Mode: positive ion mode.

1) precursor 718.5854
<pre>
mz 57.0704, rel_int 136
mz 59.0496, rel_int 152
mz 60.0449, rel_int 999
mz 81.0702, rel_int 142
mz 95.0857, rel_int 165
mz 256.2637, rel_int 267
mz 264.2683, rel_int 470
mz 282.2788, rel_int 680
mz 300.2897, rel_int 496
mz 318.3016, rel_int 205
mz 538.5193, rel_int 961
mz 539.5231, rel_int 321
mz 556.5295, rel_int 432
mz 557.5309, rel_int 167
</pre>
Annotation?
Ion C40H80NO9+, likely [M+H]+ of C40H79NO9; structure open. Confidence 0.98. tR 360 s.
Assigned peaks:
- 57.0704 C4H9+
- 59.0496 C3H7O+
- 60.0449 C2H6NO+
- 81.0702 C6H9+
- 95.0857 C7H11+
- 256.2637 C16H34NO+
- 264.2683 C18H34N+
- 282.2788 C18H36NO+
- 300.2897 C18H38NO2+
- 318.3016 C18H40NO3+
- 538.5193 C34H68NO3+
- 556.5295 C34H70NO4+

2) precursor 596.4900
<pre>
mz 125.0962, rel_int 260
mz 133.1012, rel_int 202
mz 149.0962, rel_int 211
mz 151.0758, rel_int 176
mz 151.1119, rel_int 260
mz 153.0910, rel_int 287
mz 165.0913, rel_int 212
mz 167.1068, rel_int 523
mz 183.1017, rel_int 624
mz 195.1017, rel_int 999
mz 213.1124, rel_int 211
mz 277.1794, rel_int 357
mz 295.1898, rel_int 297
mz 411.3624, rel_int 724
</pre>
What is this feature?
Ion C35H66NO6+, likely [M+NH4]+ of C35H62O6; structure open. Confidence 0.94. tR 367 s.
Assigned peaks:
- 125.0962 C8H13O+
- 133.1012 C10H13+
- 149.0962 C10H13O+
- 151.0758 C9H11O2+
- 151.1119 C10H15O+
- 153.0910 C9H13O2+
- 165.0913 C10H13O2+
- 167.1068 C10H15O2+
- 183.1017 C10H15O3+
- 195.1017 C11H15O3+
- 213.1124 C11H17O4+
- 277.1794 C17H25O3+
- 295.1898 C17H27O4+

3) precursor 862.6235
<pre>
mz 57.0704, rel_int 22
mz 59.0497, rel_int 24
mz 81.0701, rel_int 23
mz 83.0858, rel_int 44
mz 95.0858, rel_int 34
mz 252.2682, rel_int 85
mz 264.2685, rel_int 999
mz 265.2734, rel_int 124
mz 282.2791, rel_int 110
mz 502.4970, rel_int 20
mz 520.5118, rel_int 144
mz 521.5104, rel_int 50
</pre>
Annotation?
C46H87NO13, [M+H]+: Hex2Cer 18:1;O2/16:0 or an isomer (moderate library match). Double-bond positions are not determined. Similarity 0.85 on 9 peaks. tR 362 s.
Assigned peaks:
- 95.0858 C7H11+
- 252.2682 C17H34N+
- 264.2685 C18H34N+
- 282.2791 C18H36NO+
- 502.4970 C34H64NO+
- 520.5118 C34H66NO2+

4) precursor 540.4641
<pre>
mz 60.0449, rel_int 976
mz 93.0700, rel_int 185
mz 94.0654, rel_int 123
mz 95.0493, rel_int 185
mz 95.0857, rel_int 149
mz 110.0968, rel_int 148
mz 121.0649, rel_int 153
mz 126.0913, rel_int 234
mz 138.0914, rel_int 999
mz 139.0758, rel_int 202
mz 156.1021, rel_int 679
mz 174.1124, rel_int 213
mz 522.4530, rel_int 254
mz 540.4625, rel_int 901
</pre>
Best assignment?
Ion formula probably C32H62NO5+. Another ion of the same compound would help confirm this. Confidence 0.50. tR 352 s.
Assigned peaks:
- 93.0700 C7H9+
- 95.0493 C6H7O+
- 95.0857 C7H11+
- 121.0649 C8H9O+
- 139.0758 C8H11O2+
- 156.1021 C8H14NO2+
- 174.1124 C8H16NO3+
- 522.4530 C32H60NO4+
- 540.4625 C32H62NO5+ precursor

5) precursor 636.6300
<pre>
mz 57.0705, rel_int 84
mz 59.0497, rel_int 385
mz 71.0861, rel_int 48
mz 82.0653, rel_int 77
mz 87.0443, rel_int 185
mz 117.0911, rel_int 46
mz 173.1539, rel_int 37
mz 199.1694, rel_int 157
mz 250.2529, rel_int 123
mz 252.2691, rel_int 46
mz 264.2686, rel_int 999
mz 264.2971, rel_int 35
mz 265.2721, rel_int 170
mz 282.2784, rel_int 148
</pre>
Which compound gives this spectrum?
ceramide; Cer 18:1;O2/23:0; C41H81NO3; [M+H]+. tR 368 s.
Assigned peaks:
- 57.0705 C4H9+
- 59.0497 C3H7O+
- 71.0861 C5H11+
- 82.0653 C5H8N+
- 87.0443 C4H7O2+
- 117.0911 C6H13O2+
- 199.1694 C12H23O2+
- 250.2529 C17H32N+
- 252.2691 C17H34N+
- 264.2686 C18H34N+
- 282.2784 C18H36NO+

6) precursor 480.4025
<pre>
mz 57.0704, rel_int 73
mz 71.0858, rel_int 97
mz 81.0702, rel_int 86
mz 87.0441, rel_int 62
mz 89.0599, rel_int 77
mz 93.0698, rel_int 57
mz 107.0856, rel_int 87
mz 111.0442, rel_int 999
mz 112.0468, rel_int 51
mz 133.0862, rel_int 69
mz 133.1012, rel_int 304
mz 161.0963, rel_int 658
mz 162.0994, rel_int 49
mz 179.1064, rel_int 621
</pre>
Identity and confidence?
Ion C29H54NO4+, likely [M+NH4]+ of C29H50O4; structure open. Confidence 0.95. tR 361 s.
Assigned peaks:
- 57.0704 C4H9+
- 71.0858 C5H11+
- 81.0702 C6H9+
- 87.0441 C4H7O2+
- 93.0698 C7H9+
- 107.0856 C8H11+
- 111.0442 C6H7O2+
- 133.1012 C10H13+
- 161.0963 C11H13O+
- 179.1064 C11H15O2+

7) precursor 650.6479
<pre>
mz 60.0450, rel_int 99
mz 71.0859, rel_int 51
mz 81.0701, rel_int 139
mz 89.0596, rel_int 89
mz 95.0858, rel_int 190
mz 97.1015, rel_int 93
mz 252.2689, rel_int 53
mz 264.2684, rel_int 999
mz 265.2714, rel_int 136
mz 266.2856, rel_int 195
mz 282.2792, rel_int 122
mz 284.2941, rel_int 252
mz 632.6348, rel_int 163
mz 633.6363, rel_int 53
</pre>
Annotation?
ceramide; Cer 18:1;O2/24:0; C42H83NO3; [M+H]+. tR 354 s.
Assigned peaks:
- 60.0450 C2H6NO+
- 71.0859 C5H11+
- 81.0701 C6H9+
- 95.0858 C7H11+
- 97.1015 C7H13+
- 252.2689 C17H34N+
- 264.2684 C18H34N+
- 266.2856 C18H36N+
- 282.2792 C18H36NO+
- 284.2941 C18H38NO+
- 632.6348 C42H82NO2+

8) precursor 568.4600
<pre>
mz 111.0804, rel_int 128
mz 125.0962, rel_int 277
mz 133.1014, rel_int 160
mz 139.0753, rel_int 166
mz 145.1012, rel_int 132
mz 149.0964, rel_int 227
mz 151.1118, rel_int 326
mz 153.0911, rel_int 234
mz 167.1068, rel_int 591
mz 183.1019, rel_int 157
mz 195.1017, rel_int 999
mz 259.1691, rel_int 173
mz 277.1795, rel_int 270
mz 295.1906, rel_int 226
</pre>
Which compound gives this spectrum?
Ion C33H62NO6+, likely [M+NH4]+ of C33H58O6; structure open. Confidence 0.97. tR 351 s.
Assigned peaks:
- 111.0804 C7H11O+
- 125.0962 C8H13O+
- 133.1014 C10H13+
- 139.0753 C8H11O2+
- 145.1012 C11H13+
- 149.0964 C10H13O+
- 151.1118 C10H15O+
- 153.0911 C9H13O2+
- 167.1068 C10H15O2+
- 183.1019 C10H15O3+
- 195.1017 C11H15O3+
- 259.1691 C17H23O2+
- 277.1795 C17H25O3+
- 295.1906 C17H27O4+

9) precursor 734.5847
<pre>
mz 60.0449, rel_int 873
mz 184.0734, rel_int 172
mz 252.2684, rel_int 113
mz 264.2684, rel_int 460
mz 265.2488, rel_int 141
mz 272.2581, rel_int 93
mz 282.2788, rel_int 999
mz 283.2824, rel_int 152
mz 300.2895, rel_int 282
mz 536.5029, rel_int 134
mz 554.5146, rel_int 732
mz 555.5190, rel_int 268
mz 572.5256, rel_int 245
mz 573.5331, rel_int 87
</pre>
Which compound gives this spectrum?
Ion C40H80NO10+, likely [M+H]+ of C40H79NO10; structure open. Confidence 0.99. tR 352 s.
Assigned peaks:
- 60.0449 C2H6NO+
- 184.0734 C9H12O4+•
- 252.2684 C17H34N+
- 264.2684 C18H34N+
- 272.2581 C16H34NO2+
- 282.2788 C18H36NO+
- 300.2895 C18H38NO2+
- 536.5029 C34H66NO3+
- 554.5146 C34H68NO4+
- 572.5256 C34H70NO5+

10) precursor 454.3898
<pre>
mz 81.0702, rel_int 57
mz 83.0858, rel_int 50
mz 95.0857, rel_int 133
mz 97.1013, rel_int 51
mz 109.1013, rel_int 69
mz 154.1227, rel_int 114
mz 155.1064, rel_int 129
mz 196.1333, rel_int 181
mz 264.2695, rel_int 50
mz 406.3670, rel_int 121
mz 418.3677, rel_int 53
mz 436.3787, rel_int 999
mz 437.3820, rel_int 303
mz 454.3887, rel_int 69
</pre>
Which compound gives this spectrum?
The ion is C27H52NO4+. Confidence 1.00. tR 351 s.
Assigned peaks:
- 81.0702 C6H9+
- 83.0858 C6H11+
- 95.0857 C7H11+
- 97.1013 C7H13+
- 109.1013 C8H13+
- 154.1227 C9H16NO+
- 155.1064 C9H15O2+
- 196.1333 C11H18NO2+
- 264.2695 C18H34N+
- 406.3670 C26H48NO2+
- 418.3677 C27H48NO2+
- 436.3787 C27H50NO3+
- 454.3887 C27H52NO4+ precursor

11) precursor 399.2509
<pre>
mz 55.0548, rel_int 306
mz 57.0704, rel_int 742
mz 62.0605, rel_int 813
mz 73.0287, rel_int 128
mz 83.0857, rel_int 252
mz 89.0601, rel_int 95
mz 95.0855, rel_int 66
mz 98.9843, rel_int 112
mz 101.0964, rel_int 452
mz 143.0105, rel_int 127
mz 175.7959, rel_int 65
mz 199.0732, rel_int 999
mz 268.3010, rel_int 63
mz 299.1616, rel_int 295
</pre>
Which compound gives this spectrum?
Tri(butoxyethyl)phosphate, CCCCOCCOP(=O)(OCCOCCCC)OCCOCCCC; C18H39O7P, [M+H]+. No standard was run. Class: Organic phosphoric acids and derivatives. Confidence 0.93. tR 368 s.
Candidates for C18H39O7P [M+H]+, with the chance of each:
- Tri(butoxyethyl)phosphate, CCCCOCCOP(=O)(OCCOCCCC)OCCOCCCC (0.93)
- not listed (0.07)
Assigned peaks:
- 55.0548 C4H7+
- 57.0704 C4H9+ (piece *CCCC)
- 73.0287 C3H5O2+
- 83.0857 C6H11+
- 89.0601 C4H9O2+
- 95.0855 C7H11+
- 98.9843 H4O4P+
- 101.0964 C6H13O+ (piece *CCOCCCC)
- 143.0105 C2H8O5P+
- 199.0732 C6H16O5P+
- 299.1616 C12H28O6P+ (piece *OP(=O)(OCCOCCCC)OCCOCCCC)

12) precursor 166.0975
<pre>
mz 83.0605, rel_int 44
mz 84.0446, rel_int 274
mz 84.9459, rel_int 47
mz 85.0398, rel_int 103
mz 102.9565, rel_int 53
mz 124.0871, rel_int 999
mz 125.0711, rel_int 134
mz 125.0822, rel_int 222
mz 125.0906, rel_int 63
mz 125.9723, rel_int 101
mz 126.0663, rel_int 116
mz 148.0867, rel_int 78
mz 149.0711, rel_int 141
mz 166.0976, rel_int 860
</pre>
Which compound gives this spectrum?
The ion is C8H12N3O+. Confidence 1.00. tR 355 s.
Assigned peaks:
- 83.0605 C4H7N2+
- 84.0446 C4H6NO+
- 85.0398 C3H5N2O+
- 124.0871 C6H10N3+
- 125.0711 C6H9N2O+
- 126.0663 C5H8N3O+
- 148.0867 C8H10N3+
- 149.0711 C8H9N2O+
- 166.0976 C8H12N3O+ precursor

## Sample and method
Source: Homo sapiens
Mass spectrometer: Q Exactive
Study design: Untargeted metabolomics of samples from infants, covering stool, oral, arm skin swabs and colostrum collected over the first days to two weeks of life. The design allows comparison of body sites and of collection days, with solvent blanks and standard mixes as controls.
Sample: time: day 4; material: feces; method: C18 reverse phase, positive ESI, Q Exactive; extract: ethanol-water (9:1)
Accession: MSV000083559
